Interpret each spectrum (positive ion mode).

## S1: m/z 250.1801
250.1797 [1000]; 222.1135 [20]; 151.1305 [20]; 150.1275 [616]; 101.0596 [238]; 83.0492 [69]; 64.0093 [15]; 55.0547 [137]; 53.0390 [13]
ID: Ion formula C15H24NO2+; adduct and structure open. Observed at 2.9 min.
Assigned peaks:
  55.0547 C4H7+ loss of C11H17NO2
  83.0492 C5H7O+ loss of C10H17NO
  101.0596 C5H9O2+ loss of C10H15N
  150.1275 C10H16N+ loss of C5H8O2
  250.1797 precursor

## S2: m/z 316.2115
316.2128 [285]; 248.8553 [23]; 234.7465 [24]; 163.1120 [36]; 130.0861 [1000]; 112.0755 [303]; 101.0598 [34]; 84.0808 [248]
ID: Likely formula C16H29NO5 ([M+H]+, ion C16H30NO5+). Observed at 2.8 min.
Assigned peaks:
  84.0808 C5H10N+
  112.0755 C6H10NO+
  130.0861 C6H12NO2+ loss of C10H18O3
  316.2128 precursor

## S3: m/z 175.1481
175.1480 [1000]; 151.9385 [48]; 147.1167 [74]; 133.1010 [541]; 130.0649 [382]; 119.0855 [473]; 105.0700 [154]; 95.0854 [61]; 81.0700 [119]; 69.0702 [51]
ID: Ion formula C13H19+; adduct and structure open. Observed at 3.2 min.
Assigned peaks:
  69.0702 C5H9+ loss of C8H10
  81.0700 C6H9+ loss of C7H10
  95.0854 C7H11+ loss of C6H8
  105.0700 C8H9+ loss of C5H10
  119.0855 C9H11+ loss of C4H8
  133.1010 C10H13+ loss of C3H6
  147.1167 C11H15+ loss of C2H4
  175.1480 precursor

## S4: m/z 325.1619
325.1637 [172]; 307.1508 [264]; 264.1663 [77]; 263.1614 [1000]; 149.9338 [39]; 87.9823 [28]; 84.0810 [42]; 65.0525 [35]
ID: Likely formula C15H26O6 ([M+Na]+, ion C15H26NaO6+). Observed at 3.0 min.
Assigned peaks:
  263.1614 C14H24NaO3+ loss of CH2O3
  307.1508 C15H24NaO5+ loss of H2O
  325.1637 precursor

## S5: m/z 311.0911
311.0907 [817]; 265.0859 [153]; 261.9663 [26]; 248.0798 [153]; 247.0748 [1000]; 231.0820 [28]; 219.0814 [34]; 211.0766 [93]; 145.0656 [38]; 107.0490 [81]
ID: Likely formula C18H14O5 ([M+H]+, ion C18H15O5+). Observed at 3.2 min.
Assigned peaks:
  107.0490 C7H7O+
  247.0748 C17H11O2+ loss of CH2O2 + H2O
  265.0859 C17H13O3+ loss of CH2O2
  311.0907 precursor

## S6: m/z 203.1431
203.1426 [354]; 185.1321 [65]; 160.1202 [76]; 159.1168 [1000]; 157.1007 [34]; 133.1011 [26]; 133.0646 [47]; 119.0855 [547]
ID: Ion formula C14H19O+; adduct and structure open. Observed at 2.9 min.
Assigned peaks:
  119.0855 C9H11+ loss of C5H8O
  133.0646 C9H9O+ loss of C5H10
  159.1168 C12H15+ loss of C2H4O
  185.1321 C14H17+ loss of H2O
  203.1426 precursor

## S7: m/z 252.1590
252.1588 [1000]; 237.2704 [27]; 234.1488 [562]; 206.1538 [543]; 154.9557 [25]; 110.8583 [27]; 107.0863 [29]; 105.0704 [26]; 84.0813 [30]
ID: Likely formula C14H21NO3 ([M+H]+, ion C14H22NO3+). Observed at 3.0 min.
Assigned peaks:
  84.0813 C5H10N+ loss of C9H12O3
  105.0704 C8H9+ loss of C6H13NO3
  107.0863 C8H11+ loss of C6H11NO3
  206.1538 C13H20NO+ loss of CH2O2
  234.1488 C14H20NO2+ loss of H2O
  252.1588 precursor

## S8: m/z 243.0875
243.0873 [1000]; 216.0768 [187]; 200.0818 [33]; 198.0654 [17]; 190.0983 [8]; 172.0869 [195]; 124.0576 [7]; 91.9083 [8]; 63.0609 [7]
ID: Level 2: lumichrome | C12H10N4O2 | [M+H]+ | Cc1cc2nc3nc(O)nc(O)c3nc2cc1C No standard was run, so an isomer is possible. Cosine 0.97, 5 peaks. Observed at 3.2 min.
Assigned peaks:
  172.0869 C10H10N3+ loss of C2HNO2
  198.0654 C11H8N3O+ loss of CH3NO
  200.0818 C11H10N3O+ loss of HNCO
  216.0768 C11H10N3O2+ loss of HCN
  243.0873 precursor

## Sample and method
Species: Rattus norvegicus
Acquired on: Q Exactive
Run details: setting: site MI; method: C18 reverse phase, positive mode, Q Exactive; material: cecum; extract: 50% MeOH
Project: CMI - SEED - Cecum Metabolomics
Tags: rat, cecum, SEED, CMI
